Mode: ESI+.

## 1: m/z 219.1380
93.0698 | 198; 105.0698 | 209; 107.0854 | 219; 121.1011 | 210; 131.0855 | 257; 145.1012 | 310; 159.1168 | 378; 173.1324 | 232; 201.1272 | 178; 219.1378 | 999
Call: Ion formula C14H19O2+; adduct and structure open. Confidence 1.00. Retention 9.5 min.
Fragment ions: 93.0698 = C7H9+; 105.0698 = C8H9+; 107.0854 = C8H11+; 121.1011 = C9H13+ loss of C5H6O2; 131.0855 = C10H11+ loss of C4H8O2; 145.1012 = C11H13+ loss of C3H6O2; 159.1168 = C12H15+ loss of C2H4O2; 173.1324 = C13H17+ loss of CH2O2; 201.1272 = C14H17O+ loss of H2O; 219.1378 = C14H19O2+ precursor

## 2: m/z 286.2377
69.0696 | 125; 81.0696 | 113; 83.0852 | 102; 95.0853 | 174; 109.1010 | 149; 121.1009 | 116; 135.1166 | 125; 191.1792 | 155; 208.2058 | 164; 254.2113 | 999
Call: Ion C16H32NO3+, likely [M+H]+ of C16H31NO3; structure open. Confidence 0.98. Retention 9.5 min.
Fragment ions: 69.0696 = C5H9+; 81.0696 = C6H9+; 83.0852 = C6H11+; 95.0853 = C7H11+; 109.1010 = C8H13+; 121.1009 = C9H13+; 135.1166 = C10H15+; 191.1792 = C14H23+ loss of C2H9NO3; 208.2058 = C14H26N+ loss of C2H6O3; 254.2113 = C15H28NO2+ loss of CH4O

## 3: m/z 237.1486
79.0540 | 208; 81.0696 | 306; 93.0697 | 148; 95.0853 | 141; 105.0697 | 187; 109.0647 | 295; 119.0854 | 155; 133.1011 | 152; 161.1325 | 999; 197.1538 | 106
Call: Ion formula C14H21O3+; adduct and structure open. Possibly formed in the source. Confidence 0.99. Retention 9.5 min.
Fragment ions: 79.0540 = C6H7+; 81.0696 = C6H9+; 93.0697 = C7H9+; 95.0853 = C7H11+; 105.0697 = C8H9+; 109.0647 = C7H9O+; 119.0854 = C9H11+; 133.1011 = C10H13+; 161.1325 = C12H17+ loss of C2H4O3

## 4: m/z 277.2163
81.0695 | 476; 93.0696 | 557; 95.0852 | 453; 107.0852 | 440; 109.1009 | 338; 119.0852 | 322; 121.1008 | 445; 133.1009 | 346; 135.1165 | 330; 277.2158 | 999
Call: Ion formula C18H29O2+; adduct and structure open. Confidence 1.00. Retention 9.5 min.
Fragment ions: 81.0695 = C6H9+; 93.0696 = C7H9+; 95.0852 = C7H11+; 107.0852 = C8H11+; 109.1009 = C8H13+; 119.0852 = C9H11+; 121.1008 = C9H13+; 133.1009 = C10H13+; 135.1165 = C10H15+; 277.2158 = C18H29O2+ precursor

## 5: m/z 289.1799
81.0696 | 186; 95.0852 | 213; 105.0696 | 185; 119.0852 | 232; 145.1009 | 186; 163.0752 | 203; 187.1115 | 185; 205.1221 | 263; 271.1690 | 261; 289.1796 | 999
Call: Ion formula C18H25O3+; adduct and structure open. Confidence 0.99. Retention 9.5 min.
Fragment ions: 81.0696 = C6H9+; 95.0852 = C7H11+; 105.0696 = C8H9+; 119.0852 = C9H11+; 145.1009 = C11H13+; 163.0752 = C10H11O2+; 187.1115 = C13H15O+; 205.1221 = C13H17O2+ loss of C5H8O; 271.1690 = C18H23O2+ loss of H2O; 289.1796 = C18H25O3+ precursor

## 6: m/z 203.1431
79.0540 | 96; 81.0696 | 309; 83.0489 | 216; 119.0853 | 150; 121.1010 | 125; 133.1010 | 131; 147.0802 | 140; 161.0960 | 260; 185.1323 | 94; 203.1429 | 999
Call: Ion formula C14H19O+; adduct and structure open. Confidence 1.00. Retention 9.5 min.
Fragment ions: 79.0540 = C6H7+; 81.0696 = C6H9+; 83.0489 = C5H7O+; 119.0853 = C9H11+ loss of C5H8O; 121.1010 = C9H13+ loss of C5H6O; 133.1010 = C10H13+ loss of C4H6O; 147.0802 = C10H11O+ loss of C4H8; 161.0960 = C11H13O+ loss of C3H6; 185.1323 = C14H17+ loss of H2O; 203.1429 = C14H19O+ precursor

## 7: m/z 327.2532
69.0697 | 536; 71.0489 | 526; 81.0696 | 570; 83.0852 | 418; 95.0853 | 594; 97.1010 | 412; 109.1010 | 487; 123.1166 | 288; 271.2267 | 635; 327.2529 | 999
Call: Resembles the [M+H]+ spectrum of MG 18:1 (m/z 357.2999); the precursor differs by -C2H6. Formula C19H34O4, [M+H]+. The formula is firmer than the structure. Retention 9.5 min.
Fragment ions: 69.0697 = C5H9+; 71.0489 = C4H7O+; 81.0696 = C6H9+; 83.0852 = C6H11+; 95.0853 = C7H11+; 97.1010 = C7H13+; 109.1010 = C8H13+; 123.1166 = C9H15+; 327.2529 = C19H35O4+ precursor

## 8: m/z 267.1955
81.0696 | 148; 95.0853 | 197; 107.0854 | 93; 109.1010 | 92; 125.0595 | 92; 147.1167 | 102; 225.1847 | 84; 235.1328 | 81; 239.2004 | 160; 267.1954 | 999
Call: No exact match. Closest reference: b-Caryophyllene oxide, C=C1CCC2OC2(C)CCC2C1CC2(C)C ([M+H]+ 221.1900), shifted by +46.0055 (+CH2O2). Formula C16H26O3, [M+H]+. The formula is firmer than the structure. Retention 9.5 min.
Fragment ions: 81.0696 = C6H9+; 95.0853 = C7H11+; 107.0854 = C8H11+; 109.1010 = C8H13+; 125.0595 = C7H9O2+; 147.1167 = C11H15+; 267.1954 = C16H27O3+ precursor

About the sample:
Mass spectrometer: Orbitrap Fusion Lumos
Material: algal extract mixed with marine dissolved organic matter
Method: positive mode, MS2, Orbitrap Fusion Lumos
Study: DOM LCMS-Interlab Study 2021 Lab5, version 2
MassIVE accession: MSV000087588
